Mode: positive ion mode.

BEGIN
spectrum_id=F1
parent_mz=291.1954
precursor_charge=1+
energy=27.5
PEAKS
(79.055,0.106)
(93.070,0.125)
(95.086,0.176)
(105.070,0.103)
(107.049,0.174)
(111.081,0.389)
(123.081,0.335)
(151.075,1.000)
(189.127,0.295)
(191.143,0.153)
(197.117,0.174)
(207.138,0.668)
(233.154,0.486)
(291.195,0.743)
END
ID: The ion is C18H27O3+. Estimated probability 0.99.
Peak formulas, by exact mass: 79.055 C6H7+; 93.070 C7H9+; 95.086 C7H11+; 105.070 C8H9+; 107.049 C7H7O+; 111.081 C7H11O+; 123.081 C8H11O+; 151.075 C9H11O2+; 189.127 C13H17O+; 191.143 C13H19O+; 197.117 C11H17O3+ (loss of C7H10); 207.138 C13H19O2+ (loss of C5H8O); 233.154 C15H21O2+ (loss of C3H6O); 291.195 C18H27O3+ (precursor)

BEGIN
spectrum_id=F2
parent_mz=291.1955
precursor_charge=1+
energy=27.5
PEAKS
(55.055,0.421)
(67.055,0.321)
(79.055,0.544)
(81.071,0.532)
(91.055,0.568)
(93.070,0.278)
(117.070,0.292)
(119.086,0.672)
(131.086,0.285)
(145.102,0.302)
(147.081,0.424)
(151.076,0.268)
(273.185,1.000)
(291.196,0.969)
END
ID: Level 3: related to the [M+H-H2O]+ ion of Prostaglandin A1, CCCCCC(O)C=CC1C=CC(=O)C1CCCCCCC(=O)O, with -C2H4 (-28.0313 Da). That gives C18H27O3+. The formula is firmer than the structure.
Peak formulas, by exact mass: 55.055 C4H7+; 67.055 C5H7+; 79.055 C6H7+; 81.071 C6H9+; 91.055 C7H7+; 93.070 C7H9+; 117.070 C9H9+; 119.086 C9H11+; 131.086 C10H11+; 145.102 C11H13+; 147.081 C10H11O+; 273.185 C18H25O2+ (loss of H2O); 291.196 C18H27O3+ (precursor)

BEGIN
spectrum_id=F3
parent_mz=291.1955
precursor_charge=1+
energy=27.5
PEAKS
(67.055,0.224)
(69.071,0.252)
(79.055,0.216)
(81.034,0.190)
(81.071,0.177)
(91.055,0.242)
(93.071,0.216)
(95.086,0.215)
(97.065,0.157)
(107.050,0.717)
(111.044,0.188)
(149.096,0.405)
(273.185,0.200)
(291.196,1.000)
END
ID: The ion is C18H27O3+. Estimated probability 1.00.
Peak formulas, by exact mass: 67.055 C5H7+; 69.071 C5H9+; 79.055 C6H7+; 81.034 C5H5O+; 81.071 C6H9+; 91.055 C7H7+; 93.071 C7H9+; 95.086 C7H11+; 97.065 C6H9O+; 107.050 C7H7O+; 111.044 C6H7O2+; 149.096 C10H13O+; 273.185 C18H25O2+ (loss of H2O); 291.196 C18H27O3+ (precursor)

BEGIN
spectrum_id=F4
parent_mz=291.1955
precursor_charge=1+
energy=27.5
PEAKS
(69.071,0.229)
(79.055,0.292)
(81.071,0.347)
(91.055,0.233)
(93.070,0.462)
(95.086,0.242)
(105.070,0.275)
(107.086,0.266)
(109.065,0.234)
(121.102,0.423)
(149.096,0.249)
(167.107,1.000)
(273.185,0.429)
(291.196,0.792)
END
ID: Level 3: related to FA 18:4;O, with -H2 (-2.0157 Da). Formula C18H26O3, [M+H]+. Most simply two fewer hydrogens (one more ring or double bond), position undetermined. Treat the relationship as a lead only.
Peak formulas, by exact mass: 69.071 C5H9+; 79.055 C6H7+; 81.071 C6H9+; 91.055 C7H7+; 93.070 C7H9+; 95.086 C7H11+; 105.070 C8H9+; 107.086 C8H11+; 109.065 C7H9O+; 121.102 C9H13+; 149.096 C10H13O+; 167.107 C10H15O2+; 273.185 C18H25O2+ (loss of H2O); 291.196 C18H27O3+ (precursor)

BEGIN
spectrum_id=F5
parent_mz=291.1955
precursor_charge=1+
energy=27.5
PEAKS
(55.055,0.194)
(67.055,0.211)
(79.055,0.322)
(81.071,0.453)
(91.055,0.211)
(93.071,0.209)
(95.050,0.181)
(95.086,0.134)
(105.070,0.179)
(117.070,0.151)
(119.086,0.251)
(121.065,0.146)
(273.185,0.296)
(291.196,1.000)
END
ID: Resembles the [M+H-H2O]+ spectrum of FA 18:3;O2 (m/z 293.2111); the precursor differs by -H2. Ion formula C18H27O3+. The link is tentative.
Peak formulas, by exact mass: 55.055 C4H7+; 67.055 C5H7+; 79.055 C6H7+; 81.071 C6H9+; 91.055 C7H7+; 93.071 C7H9+; 95.050 C6H7O+; 95.086 C7H11+; 105.070 C8H9+; 117.070 C9H9+; 119.086 C9H11+; 121.065 C8H9O+; 273.185 C18H25O2+ (loss of H2O); 291.196 C18H27O3+ (precursor)

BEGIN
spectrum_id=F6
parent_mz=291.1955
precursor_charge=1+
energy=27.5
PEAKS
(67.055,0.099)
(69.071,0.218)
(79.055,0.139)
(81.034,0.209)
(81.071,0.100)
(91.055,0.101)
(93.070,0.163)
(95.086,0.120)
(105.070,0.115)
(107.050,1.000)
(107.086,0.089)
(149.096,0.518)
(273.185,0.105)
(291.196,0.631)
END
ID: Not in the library, but it fragments like FA 18:4;O offset by -2.0157 = -H2. Formula C18H26O3, [M+H]+. Probably two fewer hydrogens (one more ring or double bond); the site is not known. Treat the relationship as a lead only.
Peak formulas, by exact mass: 67.055 C5H7+; 69.071 C5H9+; 79.055 C6H7+; 81.034 C5H5O+; 81.071 C6H9+; 91.055 C7H7+; 93.070 C7H9+; 95.086 C7H11+; 105.070 C8H9+; 107.050 C7H7O+; 107.086 C8H11+; 149.096 C10H13O+; 273.185 C18H25O2+ (loss of H2O); 291.196 C18H27O3+ (precursor)

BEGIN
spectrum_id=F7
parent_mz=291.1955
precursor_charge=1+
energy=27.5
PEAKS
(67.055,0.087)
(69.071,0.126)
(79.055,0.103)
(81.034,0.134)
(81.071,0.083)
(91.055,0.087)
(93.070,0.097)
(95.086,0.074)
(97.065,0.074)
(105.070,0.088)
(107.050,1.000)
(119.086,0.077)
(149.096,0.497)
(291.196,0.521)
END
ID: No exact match. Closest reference: FA 18:3;O ([M+H-H2O]+ 277.2162), shifted by +13.9793 (+O -H2). Ion formula C18H27O3+. Probably CH2 oxidized to a carbonyl; the site is not known. Treat the relationship as a lead only.
Peak formulas, by exact mass: 67.055 C5H7+; 69.071 C5H9+; 79.055 C6H7+; 81.034 C5H5O+; 81.071 C6H9+; 91.055 C7H7+; 93.070 C7H9+; 95.086 C7H11+; 97.065 C6H9O+; 105.070 C8H9+; 107.050 C7H7O+; 119.086 C9H11+; 149.096 C10H13O+; 291.196 C18H27O3+ (precursor)

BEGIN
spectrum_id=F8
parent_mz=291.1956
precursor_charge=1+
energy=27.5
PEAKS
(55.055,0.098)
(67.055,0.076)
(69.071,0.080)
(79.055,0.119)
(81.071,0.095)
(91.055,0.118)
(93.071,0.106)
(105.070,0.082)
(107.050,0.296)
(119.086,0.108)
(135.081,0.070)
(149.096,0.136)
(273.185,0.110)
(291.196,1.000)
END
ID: Level 3: related to FA 18:4, with +O -H2 (+13.9793 Da). Likely C18H26O3, observed as [M+H]+. Suggests CH2 oxidized to a carbonyl. The formula is firmer than the structure.
Peak formulas, by exact mass: 55.055 C4H7+; 67.055 C5H7+; 69.071 C5H9+; 79.055 C6H7+; 81.071 C6H9+; 91.055 C7H7+; 93.071 C7H9+; 105.070 C8H9+; 107.050 C7H7O+; 119.086 C9H11+; 135.081 C9H11O+; 149.096 C10H13O+; 273.185 C18H25O2+ (loss of H2O); 291.196 C18H27O3+ (precursor)

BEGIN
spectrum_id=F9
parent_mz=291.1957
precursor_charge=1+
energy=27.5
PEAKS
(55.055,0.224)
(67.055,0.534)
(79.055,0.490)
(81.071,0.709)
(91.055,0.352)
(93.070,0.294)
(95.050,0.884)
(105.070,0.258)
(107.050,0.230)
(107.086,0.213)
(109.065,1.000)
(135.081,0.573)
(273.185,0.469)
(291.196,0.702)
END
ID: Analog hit: FA 18:3;O2 | [M+H-H2O]+ | delta -2.0157 | -H2. That gives C18H27O3+. The formula is firmer than the structure.
Peak formulas, by exact mass: 55.055 C4H7+; 67.055 C5H7+; 79.055 C6H7+; 81.071 C6H9+; 91.055 C7H7+; 93.070 C7H9+; 95.050 C6H7O+; 105.070 C8H9+; 107.050 C7H7O+; 107.086 C8H11+; 109.065 C7H9O+; 135.081 C9H11O+; 273.185 C18H25O2+ (loss of H2O); 291.196 C18H27O3+ (precursor)

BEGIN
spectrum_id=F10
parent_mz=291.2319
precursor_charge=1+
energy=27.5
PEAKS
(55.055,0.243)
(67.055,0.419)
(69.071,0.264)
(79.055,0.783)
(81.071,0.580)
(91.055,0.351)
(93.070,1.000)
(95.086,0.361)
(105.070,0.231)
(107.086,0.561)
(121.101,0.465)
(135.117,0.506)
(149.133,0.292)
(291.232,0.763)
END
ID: The ion is C19H31O2+. Class: Fatty Acyls. Estimated probability 1.00.
Peak formulas, by exact mass: 55.055 C4H7+; 67.055 C5H7+; 69.071 C5H9+; 79.055 C6H7+; 81.071 C6H9+; 91.055 C7H7+; 93.070 C7H9+; 95.086 C7H11+; 105.070 C8H9+; 107.086 C8H11+; 121.101 C9H13+; 135.117 C10H15+; 149.133 C11H17+; 291.232 C19H31O2+ (precursor)

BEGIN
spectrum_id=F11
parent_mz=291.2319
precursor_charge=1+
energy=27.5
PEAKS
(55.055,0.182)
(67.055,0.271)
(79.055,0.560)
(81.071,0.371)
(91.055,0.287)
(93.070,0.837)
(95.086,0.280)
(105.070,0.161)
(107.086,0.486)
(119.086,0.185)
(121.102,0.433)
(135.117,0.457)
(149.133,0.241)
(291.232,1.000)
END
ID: The ion is C19H31O2+. Class: Fatty Acyls. Estimated probability 1.00.
Peak formulas, by exact mass: 55.055 C4H7+; 67.055 C5H7+; 79.055 C6H7+; 81.071 C6H9+; 91.055 C7H7+; 93.070 C7H9+; 95.086 C7H11+; 105.070 C8H9+; 107.086 C8H11+; 119.086 C9H11+; 121.102 C9H13+; 135.117 C10H15+; 149.133 C11H17+; 291.232 C19H31O2+ (precursor)

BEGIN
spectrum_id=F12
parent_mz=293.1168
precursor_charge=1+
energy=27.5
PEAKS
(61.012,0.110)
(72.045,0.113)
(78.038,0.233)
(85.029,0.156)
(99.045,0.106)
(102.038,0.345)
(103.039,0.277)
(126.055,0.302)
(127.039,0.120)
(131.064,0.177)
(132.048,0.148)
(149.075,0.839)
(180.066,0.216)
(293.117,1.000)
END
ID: The ion is C11H21N2O5S+. Estimated probability 0.91.
Peak formulas, by exact mass: 61.012 C2H5S+; 72.045 C3H6NO+; 78.038 C2H8NS+; 85.029 C4H5O2+; 99.045 C5H7O2+; 102.038 C4H8NS+; 103.039 C4H7O3+; 126.055 C6H8NO2+; 127.039 C6H7O3+; 131.064 C5H11N2S+; 132.048 C5H10NOS+; 149.075 C5H13N2OS+; 180.066 C9H10NO3+; 293.117 C11H21N2O5S+ (precursor)

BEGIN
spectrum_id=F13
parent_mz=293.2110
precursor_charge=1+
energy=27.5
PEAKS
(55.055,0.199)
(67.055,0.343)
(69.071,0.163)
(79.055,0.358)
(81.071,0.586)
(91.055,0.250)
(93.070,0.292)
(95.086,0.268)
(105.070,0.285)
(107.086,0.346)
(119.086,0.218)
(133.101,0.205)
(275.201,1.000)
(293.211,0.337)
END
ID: The ion is C18H29O3+. Estimated probability 0.99.
Peak formulas, by exact mass: 55.055 C4H7+; 67.055 C5H7+; 69.071 C5H9+; 79.055 C6H7+; 81.071 C6H9+; 91.055 C7H7+; 93.070 C7H9+; 95.086 C7H11+; 105.070 C8H9+; 107.086 C8H11+; 119.086 C9H11+; 133.101 C10H13+; 275.201 C18H27O2+ (loss of H2O); 293.211 C18H29O3+ (precursor)

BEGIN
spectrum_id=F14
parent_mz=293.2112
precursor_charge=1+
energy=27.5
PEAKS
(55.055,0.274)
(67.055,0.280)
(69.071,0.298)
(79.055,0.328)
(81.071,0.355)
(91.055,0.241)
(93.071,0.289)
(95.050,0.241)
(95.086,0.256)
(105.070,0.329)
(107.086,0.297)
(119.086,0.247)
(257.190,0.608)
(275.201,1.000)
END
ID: Likely formula C18H28O3 ([M+H]+, ion C18H29O3+). Estimated probability 0.81.
Peak formulas, by exact mass: 55.055 C4H7+; 67.055 C5H7+; 69.071 C5H9+; 79.055 C6H7+; 81.071 C6H9+; 91.055 C7H7+; 93.071 C7H9+; 95.050 C6H7O+; 95.086 C7H11+; 105.070 C8H9+; 107.086 C8H11+; 119.086 C9H11+; 257.190 C18H25O+ (loss of 2 H2O); 275.201 C18H27O2+ (loss of H2O)
Candidates for C18H28O3 [M+H]+, with the chance of each: 10-OPDA, CCC=CCC1C=CC(=O)C1CCCCCCCC(=O)O, p=11%; 8-[3-oxo-2-[(E)-pent-2-enyl]cyclopenten-1-yl]octanoic acid, CCC=CCC1=C(CCCCCCCC(=O)O)CCC1=O, p=11%; not listed, p=78%

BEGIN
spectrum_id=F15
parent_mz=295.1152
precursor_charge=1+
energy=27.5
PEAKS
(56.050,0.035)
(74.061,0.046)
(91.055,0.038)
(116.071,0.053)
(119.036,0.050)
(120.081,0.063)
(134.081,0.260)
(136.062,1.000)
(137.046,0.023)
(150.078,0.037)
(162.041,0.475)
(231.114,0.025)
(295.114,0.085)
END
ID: Likely formula C11H14N6O4 ([M+H]+, ion C11H15N6O4+). Estimated probability 0.97.
Peak formulas, by exact mass: 74.061 C3H8NO+; 116.071 C5H10NO2+; 119.036 C5H3N4+; 120.081 C8H10N+; 134.081 C5H12NO3+; 136.062 C5H6N5+; 162.041 C6H4N5O+; 295.114 C11H15N6O4+ (precursor)
Candidates for C11H14N6O4 [M+H]+, with the chance of each: COC(=O)C(NC(=O)Nc1ncnc2nc[nH]c12)C(C)O (in silico), p=21%; not listed, p=79%

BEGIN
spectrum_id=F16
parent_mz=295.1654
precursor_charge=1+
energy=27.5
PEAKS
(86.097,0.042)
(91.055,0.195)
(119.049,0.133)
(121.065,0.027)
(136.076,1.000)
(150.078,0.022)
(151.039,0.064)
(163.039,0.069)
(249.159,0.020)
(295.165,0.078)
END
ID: [M+H]+ of C15H22N2O4: H-Tyr-Leu-OH, CC(C)CC(NC(=O)C(N)Cc1ccc(O)cc1)C(=O)O, or an isomer much like it. Class: Carboxylic acids and derivatives. Estimated probability 0.93.
Peak formulas, by exact mass: 86.097 C5H12N+; 91.055 C7H7+; 119.049 C8H7O+; 136.076 C8H10NO+; 151.039 C8H7O3+; 163.039 C9H7O3+; 295.165 C15H23N2O4+ (precursor)
Candidates for C15H22N2O4 [M+H]+, with the chance of each: H-Tyr-Leu-OH, CC(C)CC(NC(=O)C(N)Cc1ccc(O)cc1)C(=O)O, p=40%; H-Tyr-Ile-OH, CCC(C)C(NC(=O)C(N)Cc1ccc(O)cc1)C(=O)O, p=9%; not listed, p=51%

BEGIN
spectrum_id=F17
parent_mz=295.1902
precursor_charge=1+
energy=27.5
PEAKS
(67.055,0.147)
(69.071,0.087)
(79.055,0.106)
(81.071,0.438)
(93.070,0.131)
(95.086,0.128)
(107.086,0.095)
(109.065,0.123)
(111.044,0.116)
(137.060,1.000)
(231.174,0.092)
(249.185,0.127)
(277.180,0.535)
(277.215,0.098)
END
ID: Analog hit: FA 18:2;O3 | [M+H-2H2O]+ | delta +1.9793 | +O -CH2. Ion formula C17H27O4+. The scaffold is a hypothesis.
Peak formulas, by exact mass: 67.055 C5H7+; 69.071 C5H9+; 79.055 C6H7+; 81.071 C6H9+; 93.070 C7H9+; 95.086 C7H11+; 107.086 C8H11+; 109.065 C7H9O+; 111.044 C6H7O2+; 137.060 C8H9O2+; 231.174 C16H23O+ (loss of CH2O2 + H2O); 249.185 C16H25O2+ (loss of CH2O2); 277.180 C17H25O3+ (loss of H2O)

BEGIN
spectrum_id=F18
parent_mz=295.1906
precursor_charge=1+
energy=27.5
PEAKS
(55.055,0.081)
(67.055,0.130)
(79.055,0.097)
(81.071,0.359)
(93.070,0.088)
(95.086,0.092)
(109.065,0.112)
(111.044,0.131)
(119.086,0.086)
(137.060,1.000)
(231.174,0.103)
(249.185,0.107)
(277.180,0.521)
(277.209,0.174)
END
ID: The ion is C17H27O4+. Estimated probability 0.99.
Peak formulas, by exact mass: 55.055 C4H7+; 67.055 C5H7+; 79.055 C6H7+; 81.071 C6H9+; 93.070 C7H9+; 95.086 C7H11+; 109.065 C7H9O+; 111.044 C6H7O2+; 119.086 C9H11+; 137.060 C8H9O2+; 231.174 C16H23O+ (loss of CH2O2 + H2O)

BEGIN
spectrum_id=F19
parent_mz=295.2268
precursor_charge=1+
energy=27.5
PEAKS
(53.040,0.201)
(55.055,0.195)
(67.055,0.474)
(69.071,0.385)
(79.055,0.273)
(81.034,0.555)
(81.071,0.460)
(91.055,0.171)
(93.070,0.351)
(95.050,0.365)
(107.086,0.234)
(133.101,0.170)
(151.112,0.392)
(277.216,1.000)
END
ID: The ion is C18H31O3+. Estimated probability 1.00.
Peak formulas, by exact mass: 53.040 C4H5+; 55.055 C4H7+; 67.055 C5H7+; 69.071 C5H9+; 79.055 C6H7+; 81.034 C5H5O+; 81.071 C6H9+; 91.055 C7H7+; 93.070 C7H9+; 95.050 C6H7O+; 107.086 C8H11+; 133.101 C10H13+; 151.112 C10H15O+; 277.216 C18H29O2+ (loss of H2O)

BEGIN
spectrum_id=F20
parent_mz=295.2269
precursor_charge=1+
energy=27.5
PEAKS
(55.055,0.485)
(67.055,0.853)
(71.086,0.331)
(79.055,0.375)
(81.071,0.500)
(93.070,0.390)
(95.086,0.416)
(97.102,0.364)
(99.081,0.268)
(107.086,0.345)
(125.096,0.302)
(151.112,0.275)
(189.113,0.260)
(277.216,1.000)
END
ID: The ion is C18H31O3+. Estimated probability 1.00.
Peak formulas, by exact mass: 55.055 C4H7+; 67.055 C5H7+; 71.086 C5H11+; 79.055 C6H7+; 81.071 C6H9+; 93.070 C7H9+; 95.086 C7H11+; 97.102 C7H13+; 99.081 C6H11O+; 107.086 C8H11+; 125.096 C8H13O+; 151.112 C10H15O+; 277.216 C18H29O2+ (loss of H2O)

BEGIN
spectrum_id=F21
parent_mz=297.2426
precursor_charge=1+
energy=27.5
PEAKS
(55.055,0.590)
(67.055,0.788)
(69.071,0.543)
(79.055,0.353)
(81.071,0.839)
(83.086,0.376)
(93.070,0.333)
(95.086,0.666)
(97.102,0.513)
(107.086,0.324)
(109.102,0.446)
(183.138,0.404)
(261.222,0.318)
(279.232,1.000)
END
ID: The ion is C18H33O3+. Estimated probability 1.00.
Peak formulas, by exact mass: 55.055 C4H7+; 67.055 C5H7+; 69.071 C5H9+; 79.055 C6H7+; 81.071 C6H9+; 83.086 C6H11+; 93.070 C7H9+; 95.086 C7H11+; 97.102 C7H13+; 107.086 C8H11+; 109.102 C8H13+; 183.138 C11H19O2+; 261.222 C18H29O+ (loss of 2 H2O); 279.232 C18H31O2+ (loss of H2O)

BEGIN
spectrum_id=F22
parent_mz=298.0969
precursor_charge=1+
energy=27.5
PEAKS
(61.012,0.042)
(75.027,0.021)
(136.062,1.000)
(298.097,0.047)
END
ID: Level 2: 5'-methylthioadenosine | C11H15N5O3S | [M+H]+ | CSCC1OC(n2cnc3c(N)ncnc32)C(O)C1O No standard was run, so an isomer is possible. Belongs to 5-deoxyribonucleosides.
Peak formulas, by exact mass: 61.012 C2H5S+; 75.027 C3H7S+; 136.062 C5H6N5+ protonated adenine; 298.097 C11H16N5O3S+ (precursor)

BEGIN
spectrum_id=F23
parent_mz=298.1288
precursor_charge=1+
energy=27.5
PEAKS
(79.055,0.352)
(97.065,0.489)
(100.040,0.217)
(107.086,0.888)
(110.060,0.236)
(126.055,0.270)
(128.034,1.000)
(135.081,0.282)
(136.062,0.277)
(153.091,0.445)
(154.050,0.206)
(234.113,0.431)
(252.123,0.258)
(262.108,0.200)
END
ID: The ion is C14H20NO6+. Estimated probability 0.99.
Peak formulas, by exact mass: 79.055 C6H7+; 97.065 C6H9O+; 100.040 C4H6NO2+; 107.086 C8H11+; 110.060 C6H8NO+; 126.055 C6H8NO2+; 128.034 C5H6NO3+; 135.081 C9H11O+; 153.091 C9H13O2+; 154.050 C7H8NO3+; 234.113 C13H16NO3+ (loss of CH2O2 + H2O); 252.123 C13H18NO4+ (loss of CH2O2); 262.108 C14H16NO4+ (loss of 2 H2O)

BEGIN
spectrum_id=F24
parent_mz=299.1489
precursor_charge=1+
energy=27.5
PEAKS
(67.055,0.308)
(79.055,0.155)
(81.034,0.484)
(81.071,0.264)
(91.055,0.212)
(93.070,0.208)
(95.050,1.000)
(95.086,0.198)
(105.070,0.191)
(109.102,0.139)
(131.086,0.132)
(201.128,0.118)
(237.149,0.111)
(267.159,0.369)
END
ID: Likely formula C15H22O6 ([M+H]+, ion C15H23O6+). Estimated probability 0.84.
Peak formulas, by exact mass: 67.055 C5H7+; 79.055 C6H7+; 81.034 C5H5O+; 81.071 C6H9+; 91.055 C7H7+; 93.070 C7H9+; 95.050 C6H7O+; 95.086 C7H11+; 105.070 C8H9+; 109.102 C8H13+; 131.086 C10H11+; 201.128 C14H17O+ (loss of CH6O5); 237.149 C14H21O3+ (loss of CH2O3)

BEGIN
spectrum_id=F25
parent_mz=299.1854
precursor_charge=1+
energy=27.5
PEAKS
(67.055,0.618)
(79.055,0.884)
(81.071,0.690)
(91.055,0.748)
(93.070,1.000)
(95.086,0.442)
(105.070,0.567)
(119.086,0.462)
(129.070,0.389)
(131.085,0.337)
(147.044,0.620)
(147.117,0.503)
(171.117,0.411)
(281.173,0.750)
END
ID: The ion is C16H27O5+. Estimated probability 0.99.
Peak formulas, by exact mass: 67.055 C5H7+; 79.055 C6H7+; 81.071 C6H9+; 91.055 C7H7+; 93.070 C7H9+; 95.086 C7H11+; 105.070 C8H9+; 119.086 C9H11+; 129.070 C10H9+; 131.085 C10H11+; 147.044 C9H7O2+; 147.117 C11H15+; 171.117 C13H15+

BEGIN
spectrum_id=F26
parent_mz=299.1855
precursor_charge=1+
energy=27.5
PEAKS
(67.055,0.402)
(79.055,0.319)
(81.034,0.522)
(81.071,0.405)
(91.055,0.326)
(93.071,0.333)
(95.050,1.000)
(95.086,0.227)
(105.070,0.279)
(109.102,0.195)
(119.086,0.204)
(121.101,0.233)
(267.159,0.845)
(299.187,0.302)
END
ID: The ion is C16H27O5+. Estimated probability 0.98.
Peak formulas, by exact mass: 67.055 C5H7+; 79.055 C6H7+; 81.034 C5H5O+; 81.071 C6H9+; 91.055 C7H7+; 93.071 C7H9+; 95.050 C6H7O+; 95.086 C7H11+; 105.070 C8H9+; 109.102 C8H13+; 119.086 C9H11+; 121.101 C9H13+; 267.159 C15H23O4+ (loss of CH4O); 299.187 C16H27O5+ (precursor)

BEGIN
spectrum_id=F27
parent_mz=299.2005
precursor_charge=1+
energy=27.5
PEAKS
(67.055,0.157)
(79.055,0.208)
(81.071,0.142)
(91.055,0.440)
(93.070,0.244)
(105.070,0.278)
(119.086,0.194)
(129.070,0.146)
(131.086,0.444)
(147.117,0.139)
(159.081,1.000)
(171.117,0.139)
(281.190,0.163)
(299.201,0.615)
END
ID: The ion is C20H27O2+. Estimated probability 1.00.
Peak formulas, by exact mass: 67.055 C5H7+; 79.055 C6H7+; 81.071 C6H9+; 91.055 C7H7+; 93.070 C7H9+; 105.070 C8H9+; 119.086 C9H11+; 129.070 C10H9+; 131.086 C10H11+; 147.117 C11H15+; 159.081 C11H11O+; 171.117 C13H15+; 281.190 C20H25O+ (loss of H2O); 299.201 C20H27O2+ (precursor)

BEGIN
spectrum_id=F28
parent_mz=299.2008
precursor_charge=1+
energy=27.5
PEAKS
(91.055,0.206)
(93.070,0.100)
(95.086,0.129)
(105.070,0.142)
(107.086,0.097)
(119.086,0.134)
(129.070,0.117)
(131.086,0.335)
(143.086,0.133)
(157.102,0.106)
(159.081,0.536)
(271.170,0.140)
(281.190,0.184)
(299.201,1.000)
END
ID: The ion is C20H27O2+. Estimated probability 1.00.
Peak formulas, by exact mass: 91.055 C7H7+; 93.070 C7H9+; 95.086 C7H11+; 105.070 C8H9+; 107.086 C8H11+; 119.086 C9H11+; 129.070 C10H9+; 131.086 C10H11+; 143.086 C11H11+; 157.102 C12H13+; 159.081 C11H11O+; 271.170 C18H23O2+ (loss of C2H4); 281.190 C20H25O+ (loss of H2O); 299.201 C20H27O2+ (precursor)

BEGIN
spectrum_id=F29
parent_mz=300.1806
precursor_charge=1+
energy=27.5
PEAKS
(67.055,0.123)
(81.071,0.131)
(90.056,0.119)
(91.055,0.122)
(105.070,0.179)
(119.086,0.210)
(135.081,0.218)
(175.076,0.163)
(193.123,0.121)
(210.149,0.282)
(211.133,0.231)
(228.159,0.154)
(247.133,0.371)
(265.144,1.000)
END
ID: The ion is C15H26NO5+. Estimated probability 1.00.
Peak formulas, by exact mass: 67.055 C5H7+; 81.071 C6H9+; 91.055 C7H7+; 105.070 C8H9+; 119.086 C9H11+; 135.081 C9H11O+; 193.123 C12H17O2+; 210.149 C12H20NO2+ (loss of C3H6O3); 211.133 C12H19O3+ (loss of C3H7NO2); 228.159 C12H22NO3+ (loss of C3H4O2); 247.133 C15H19O3+ (loss of 2 H2O + NH3); 265.144 C15H21O4+ (loss of H2O + NH3)

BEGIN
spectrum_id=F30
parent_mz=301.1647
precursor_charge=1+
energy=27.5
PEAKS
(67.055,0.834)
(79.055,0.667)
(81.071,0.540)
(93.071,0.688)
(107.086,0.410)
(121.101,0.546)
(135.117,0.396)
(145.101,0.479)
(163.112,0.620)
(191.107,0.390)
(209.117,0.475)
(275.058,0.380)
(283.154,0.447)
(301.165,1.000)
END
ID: The ion is C15H25O6+. Estimated probability 0.96.
Peak formulas, by exact mass: 67.055 C5H7+; 79.055 C6H7+; 81.071 C6H9+; 93.071 C7H9+; 107.086 C8H11+; 121.101 C9H13+; 135.117 C10H15+; 145.101 C11H13+; 163.112 C11H15O+; 191.107 C12H15O2+; 209.117 C12H17O3+ (loss of C3H8O3); 301.165 C15H25O6+ (precursor)

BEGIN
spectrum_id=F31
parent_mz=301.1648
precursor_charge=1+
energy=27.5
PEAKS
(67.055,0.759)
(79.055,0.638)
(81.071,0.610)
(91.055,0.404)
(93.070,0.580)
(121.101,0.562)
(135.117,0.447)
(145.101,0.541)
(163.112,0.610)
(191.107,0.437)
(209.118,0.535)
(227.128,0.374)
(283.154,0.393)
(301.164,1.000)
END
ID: The ion is C15H25O6+. Estimated probability 0.96.
Peak formulas, by exact mass: 67.055 C5H7+; 79.055 C6H7+; 81.071 C6H9+; 91.055 C7H7+; 93.070 C7H9+; 121.101 C9H13+; 135.117 C10H15+; 145.101 C11H13+; 163.112 C11H15O+; 191.107 C12H15O2+; 209.118 C12H17O3+ (loss of C3H8O3); 227.128 C12H19O4+ (loss of C3H6O2); 301.164 C15H25O6+ (precursor)

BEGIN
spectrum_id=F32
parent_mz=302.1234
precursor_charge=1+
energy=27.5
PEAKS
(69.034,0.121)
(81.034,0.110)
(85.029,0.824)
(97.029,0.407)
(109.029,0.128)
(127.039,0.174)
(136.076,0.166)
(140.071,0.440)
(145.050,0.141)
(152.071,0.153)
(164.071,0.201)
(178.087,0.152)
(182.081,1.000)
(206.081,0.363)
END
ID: The ion is C13H20NO7+. Estimated probability 0.99.
Peak formulas, by exact mass: 69.034 C4H5O+; 81.034 C5H5O+; 85.029 C4H5O2+; 97.029 C5H5O2+; 109.029 C6H5O2+; 127.039 C6H7O3+; 136.076 C8H10NO+; 140.071 C7H10NO2+; 145.050 C6H9O4+; 152.071 C8H10NO2+; 164.071 C9H10NO2+; 178.087 C10H12NO2+; 182.081 C9H12NO3+; 206.081 C11H12NO3+ (loss of C2H8O4)

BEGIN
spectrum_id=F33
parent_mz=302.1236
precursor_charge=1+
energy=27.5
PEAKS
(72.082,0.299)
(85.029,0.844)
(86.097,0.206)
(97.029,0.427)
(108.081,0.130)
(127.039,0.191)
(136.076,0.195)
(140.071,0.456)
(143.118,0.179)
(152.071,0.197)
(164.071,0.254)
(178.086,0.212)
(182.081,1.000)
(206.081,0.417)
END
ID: Likely formula C13H19NO7 ([M+H]+, ion C13H20NO7+). Estimated probability 0.97.
Peak formulas, by exact mass: 72.082 C4H10N+; 85.029 C4H5O2+; 86.097 C5H12N+; 97.029 C5H5O2+; 108.081 C7H10N+; 127.039 C6H7O3+; 136.076 C8H10NO+; 140.071 C7H10NO2+; 152.071 C8H10NO2+; 164.071 C9H10NO2+; 178.086 C10H12NO2+; 182.081 C9H12NO3+; 206.081 C11H12NO3+ (loss of C2H8O4)
Candidates for C13H19NO7 [M+H]+, with the chance of each: CCC1=C(C)C(=O)N(C2OC(CO)C(O)C(O)C2O)C1=O, p=35%; not listed, p=65%

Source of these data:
Species named by the depositors: Canna indica
Mass spectrometer: Q Exactive
Dataset: Reference metabolome of Canna indica, several tissues, redundant spectra removed
